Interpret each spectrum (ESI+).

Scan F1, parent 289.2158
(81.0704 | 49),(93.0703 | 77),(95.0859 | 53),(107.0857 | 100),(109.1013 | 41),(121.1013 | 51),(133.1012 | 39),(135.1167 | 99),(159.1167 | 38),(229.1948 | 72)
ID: The ion is C19H29O2+. (p = 1.00). RT = 10.0 min

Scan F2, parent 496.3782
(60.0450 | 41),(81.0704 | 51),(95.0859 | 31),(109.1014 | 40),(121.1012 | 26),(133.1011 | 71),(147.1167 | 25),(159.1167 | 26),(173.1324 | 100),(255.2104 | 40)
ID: The ion is C32H50NO3+. Class: Prenol lipids. (p = 1.00). RT = 9.9 min

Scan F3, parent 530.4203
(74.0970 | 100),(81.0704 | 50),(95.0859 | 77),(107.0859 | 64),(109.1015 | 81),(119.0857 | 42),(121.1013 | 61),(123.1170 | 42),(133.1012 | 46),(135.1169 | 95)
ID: The ion is C33H56NO4+. (p = 0.99). RT = 9.9 min

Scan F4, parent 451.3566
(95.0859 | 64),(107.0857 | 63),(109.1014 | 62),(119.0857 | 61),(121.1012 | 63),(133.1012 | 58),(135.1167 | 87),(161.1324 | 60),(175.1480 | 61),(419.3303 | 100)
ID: The ion is C31H47O2+. Class: Prenol lipids. (p = 1.00). RT = 9.9 min

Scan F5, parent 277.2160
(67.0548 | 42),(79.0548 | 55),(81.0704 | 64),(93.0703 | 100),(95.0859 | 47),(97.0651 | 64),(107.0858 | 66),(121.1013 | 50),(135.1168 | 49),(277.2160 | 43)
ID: The ion is C18H29O2+. (p = 1.00). RT = 9.7 min

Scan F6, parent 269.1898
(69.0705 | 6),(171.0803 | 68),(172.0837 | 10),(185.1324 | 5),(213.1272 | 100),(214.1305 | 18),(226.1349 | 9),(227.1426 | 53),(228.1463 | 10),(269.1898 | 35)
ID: The ion is C19H25O+. Possibly formed in the source. (p = 1.00). RT = 9.6 min

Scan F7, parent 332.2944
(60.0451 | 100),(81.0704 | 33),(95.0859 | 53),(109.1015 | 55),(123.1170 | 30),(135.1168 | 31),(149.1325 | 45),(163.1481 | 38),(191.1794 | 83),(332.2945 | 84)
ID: The ion is C22H38NO+. (p = 1.00). RT = 10.0 min

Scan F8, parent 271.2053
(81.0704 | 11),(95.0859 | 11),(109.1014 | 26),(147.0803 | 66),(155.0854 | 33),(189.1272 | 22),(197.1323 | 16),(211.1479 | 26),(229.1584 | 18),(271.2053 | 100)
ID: The ion is C19H27O+. Class: Prenol lipids. Possibly formed in the source. (p = 1.00). RT = 10.0 min

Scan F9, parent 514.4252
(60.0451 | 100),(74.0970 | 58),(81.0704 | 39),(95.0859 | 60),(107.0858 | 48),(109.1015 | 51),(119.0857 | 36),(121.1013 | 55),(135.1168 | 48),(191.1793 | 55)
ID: The ion is C33H56NO3+. (p = 0.99). RT = 10.0 min

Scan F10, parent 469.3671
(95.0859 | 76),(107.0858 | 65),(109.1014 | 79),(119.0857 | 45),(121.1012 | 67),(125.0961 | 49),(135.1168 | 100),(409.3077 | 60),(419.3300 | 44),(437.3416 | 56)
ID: The ion is C31H49O3+. (p = 1.00). RT = 10.0 min

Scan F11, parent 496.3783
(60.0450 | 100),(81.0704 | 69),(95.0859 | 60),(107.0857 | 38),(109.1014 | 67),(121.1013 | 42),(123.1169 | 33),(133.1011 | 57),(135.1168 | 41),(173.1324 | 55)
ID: The ion is C32H50NO3+. Class: Prenol lipids. (p = 1.00). RT = 9.8 min

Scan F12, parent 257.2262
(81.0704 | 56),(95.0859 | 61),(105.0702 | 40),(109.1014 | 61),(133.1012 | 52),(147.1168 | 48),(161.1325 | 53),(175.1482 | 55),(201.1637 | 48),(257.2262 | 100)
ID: The ion is C19H29+. (p = 1.00). RT = 10.0 min

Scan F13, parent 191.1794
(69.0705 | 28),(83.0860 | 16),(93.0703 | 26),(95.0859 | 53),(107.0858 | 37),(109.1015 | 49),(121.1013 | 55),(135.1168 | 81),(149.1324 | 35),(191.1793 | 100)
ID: The ion is C14H23+. (p = 1.00). RT = 10.0 min

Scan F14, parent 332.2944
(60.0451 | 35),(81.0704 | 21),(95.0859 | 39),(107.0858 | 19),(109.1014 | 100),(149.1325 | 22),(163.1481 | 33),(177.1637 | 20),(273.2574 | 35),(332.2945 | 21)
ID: The ion is C22H38NO+. (p = 1.00). RT = 9.9 min

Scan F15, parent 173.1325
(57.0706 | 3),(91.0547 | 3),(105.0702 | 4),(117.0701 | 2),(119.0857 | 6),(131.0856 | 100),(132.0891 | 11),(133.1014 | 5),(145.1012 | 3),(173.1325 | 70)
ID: The ion is C13H17+. (p = 0.97). RT = 9.7 min

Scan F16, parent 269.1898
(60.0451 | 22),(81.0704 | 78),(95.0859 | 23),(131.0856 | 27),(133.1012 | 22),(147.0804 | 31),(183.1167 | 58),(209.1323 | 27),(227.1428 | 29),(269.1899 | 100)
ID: The ion is C19H25O+. (p = 1.00). RT = 9.9 min

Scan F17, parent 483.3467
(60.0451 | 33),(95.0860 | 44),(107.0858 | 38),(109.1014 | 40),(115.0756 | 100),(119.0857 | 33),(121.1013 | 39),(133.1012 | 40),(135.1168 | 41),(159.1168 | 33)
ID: The ion is C31H47O4+. Class: Prenol lipids. (p = 1.00). RT = 9.7 min

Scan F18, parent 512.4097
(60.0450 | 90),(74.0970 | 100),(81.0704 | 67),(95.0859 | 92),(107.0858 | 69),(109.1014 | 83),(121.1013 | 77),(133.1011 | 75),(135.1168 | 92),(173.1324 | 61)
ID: The ion is C33H54NO3+. (p = 0.98). RT = 9.8 min

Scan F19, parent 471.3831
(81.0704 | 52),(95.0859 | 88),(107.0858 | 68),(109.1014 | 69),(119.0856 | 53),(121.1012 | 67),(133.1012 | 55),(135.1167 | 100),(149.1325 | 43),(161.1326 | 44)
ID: Likely formula C31H50O3 ([M+H]+, ion C31H51O3+). (p = 0.89). RT = 9.8 min

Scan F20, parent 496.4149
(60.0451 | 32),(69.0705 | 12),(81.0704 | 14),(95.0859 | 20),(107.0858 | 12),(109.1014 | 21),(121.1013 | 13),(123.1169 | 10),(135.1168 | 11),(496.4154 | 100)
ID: The ion is C33H54NO2+. (p = 0.93). RT = 9.6 min

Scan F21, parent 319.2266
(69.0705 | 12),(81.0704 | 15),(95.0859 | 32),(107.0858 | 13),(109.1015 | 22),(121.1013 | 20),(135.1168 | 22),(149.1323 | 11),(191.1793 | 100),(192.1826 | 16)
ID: Likely formula C20H30O3 ([M+H]+, ion C20H31O3+). (p = 0.77). RT = 9.6 min.
Chance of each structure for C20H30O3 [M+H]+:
- CC1(C)CCCC2(C)C1CCC1(C)OC(C(C=O)=CC=O)CC12: 29%
- CC1=CC(=O)OC12CC1C(C)(CCC3C(C)(C)CCCC31C)O2: 6%
- Zerumin A, C=C1CCC2C(C)(C)CCCC2(C)C1CC=C(C=O)CC(=O)O: 4%
- Coronarin D, C=C1CCC2C(C)(C)CCCC2(C)C1CC=C1CC(O)OC1=O: 4%
- none of these: 57%

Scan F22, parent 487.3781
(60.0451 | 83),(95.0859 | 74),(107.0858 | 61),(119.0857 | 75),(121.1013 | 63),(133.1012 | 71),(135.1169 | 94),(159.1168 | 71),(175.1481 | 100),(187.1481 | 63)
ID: The ion is C31H51O4+. Class: Prenol lipids. (p = 1.00). RT = 9.7 min

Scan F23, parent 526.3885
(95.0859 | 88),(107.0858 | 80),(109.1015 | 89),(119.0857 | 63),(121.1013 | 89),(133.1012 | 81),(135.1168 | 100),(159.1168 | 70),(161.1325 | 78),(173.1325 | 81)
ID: The ion is C33H52NO4+. (p = 0.99). RT = 9.7 min

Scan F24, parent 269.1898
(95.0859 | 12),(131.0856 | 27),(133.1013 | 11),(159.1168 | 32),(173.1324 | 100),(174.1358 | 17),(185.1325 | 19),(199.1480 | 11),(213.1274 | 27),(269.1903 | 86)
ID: The ion is C19H25O+. (p = 1.00). RT = 9.7 min

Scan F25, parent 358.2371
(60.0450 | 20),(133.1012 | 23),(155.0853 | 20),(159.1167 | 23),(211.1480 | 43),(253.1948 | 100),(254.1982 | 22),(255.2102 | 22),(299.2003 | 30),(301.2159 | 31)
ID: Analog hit: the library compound | C=CC1(C)C=C2C(O)CC3C(C)(C(=O)O)CCCC3(C)C2CC1 | [M+CH3CN+H]+ | delta -2.0157 | -H2. Likely C20H28O3, observed as [M+CH3CN+H]+. Treat the relationship as a lead only. RT = 10.0 min

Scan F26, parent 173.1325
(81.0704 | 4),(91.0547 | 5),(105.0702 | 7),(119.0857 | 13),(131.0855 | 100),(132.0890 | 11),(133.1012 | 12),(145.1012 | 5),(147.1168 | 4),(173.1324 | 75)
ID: The ion is C13H17+. (p = 0.99). RT = 9.8 min

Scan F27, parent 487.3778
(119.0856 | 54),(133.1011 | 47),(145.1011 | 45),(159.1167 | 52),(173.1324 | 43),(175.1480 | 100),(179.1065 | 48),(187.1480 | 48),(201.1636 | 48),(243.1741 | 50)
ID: The ion is C31H51O4+. Class: Prenol lipids. (p = 1.00). RT = 10.0 min

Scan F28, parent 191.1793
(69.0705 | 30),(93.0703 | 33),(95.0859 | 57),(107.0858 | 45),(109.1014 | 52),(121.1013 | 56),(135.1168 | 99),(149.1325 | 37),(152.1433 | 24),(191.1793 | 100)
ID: The ion is C14H23+. (p = 1.00). RT = 9.9 min

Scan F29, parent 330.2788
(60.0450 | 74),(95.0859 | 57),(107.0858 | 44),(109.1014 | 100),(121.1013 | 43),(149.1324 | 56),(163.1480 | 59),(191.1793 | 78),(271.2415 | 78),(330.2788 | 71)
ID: The ion is C22H36NO+. Class: Prenol lipids. (p = 0.97). RT = 9.9 min

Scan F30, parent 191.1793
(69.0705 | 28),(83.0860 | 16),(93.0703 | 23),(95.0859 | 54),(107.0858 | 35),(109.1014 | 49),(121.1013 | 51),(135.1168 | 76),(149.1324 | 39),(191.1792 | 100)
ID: The ion is C14H23+. (p = 1.00). RT = 9.8 min

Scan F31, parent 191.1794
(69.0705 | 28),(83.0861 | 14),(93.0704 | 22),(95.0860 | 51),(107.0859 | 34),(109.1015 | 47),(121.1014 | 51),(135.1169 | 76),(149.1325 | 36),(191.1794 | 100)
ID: The ion is C14H23+. (p = 1.00). RT = 9.6 min

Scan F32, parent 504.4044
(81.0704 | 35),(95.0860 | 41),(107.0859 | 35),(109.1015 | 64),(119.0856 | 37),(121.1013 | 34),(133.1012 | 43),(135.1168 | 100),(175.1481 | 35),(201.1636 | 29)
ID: The ion is C31H54NO4+. (p = 1.00). RT = 9.9 min

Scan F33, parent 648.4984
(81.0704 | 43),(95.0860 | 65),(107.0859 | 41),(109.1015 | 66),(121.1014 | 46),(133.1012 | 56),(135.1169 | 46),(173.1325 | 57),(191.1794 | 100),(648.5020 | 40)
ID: The ion is C42H66NO4+. (p = 0.94). RT = 9.8 min

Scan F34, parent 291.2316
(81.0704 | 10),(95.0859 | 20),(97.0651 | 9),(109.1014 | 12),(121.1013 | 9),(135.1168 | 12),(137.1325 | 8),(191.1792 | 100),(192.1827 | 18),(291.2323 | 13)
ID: The ion is C19H31O2+. (p = 0.99). RT = 9.8 min

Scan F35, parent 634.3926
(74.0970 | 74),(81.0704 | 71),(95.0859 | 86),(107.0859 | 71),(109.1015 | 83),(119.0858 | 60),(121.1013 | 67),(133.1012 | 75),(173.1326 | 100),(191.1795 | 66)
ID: Level 4: C35H56NO9+. RT = 10.1 min

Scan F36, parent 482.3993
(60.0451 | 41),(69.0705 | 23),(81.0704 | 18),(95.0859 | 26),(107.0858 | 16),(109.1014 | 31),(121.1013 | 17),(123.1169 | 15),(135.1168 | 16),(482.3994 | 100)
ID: The ion is C32H52NO2+. (p = 0.95). RT = 9.6 min

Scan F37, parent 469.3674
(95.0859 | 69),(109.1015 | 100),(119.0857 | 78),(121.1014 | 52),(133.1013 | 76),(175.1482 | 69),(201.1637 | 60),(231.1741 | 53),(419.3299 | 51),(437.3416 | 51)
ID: The ion is C31H49O3+. (p = 1.00). RT = 9.9 min

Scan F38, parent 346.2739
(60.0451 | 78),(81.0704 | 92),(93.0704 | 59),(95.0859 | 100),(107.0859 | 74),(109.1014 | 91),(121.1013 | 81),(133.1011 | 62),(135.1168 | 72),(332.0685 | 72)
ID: The ion is C22H36NO2+. Class: Prenol lipids. (p = 0.99). RT = 9.7 min

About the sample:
Source given for the study: environmental samples
MS platform: Q Exactive HF
Preparation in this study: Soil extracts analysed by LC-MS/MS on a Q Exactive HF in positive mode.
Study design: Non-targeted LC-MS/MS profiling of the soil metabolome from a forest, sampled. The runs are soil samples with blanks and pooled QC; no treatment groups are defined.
Setting: forest
Material: forest soil
Method: positive mode LC-MS/MS, Q Exactive HF
Data set: Tuebingen Forest Soil Meta-Metabolome
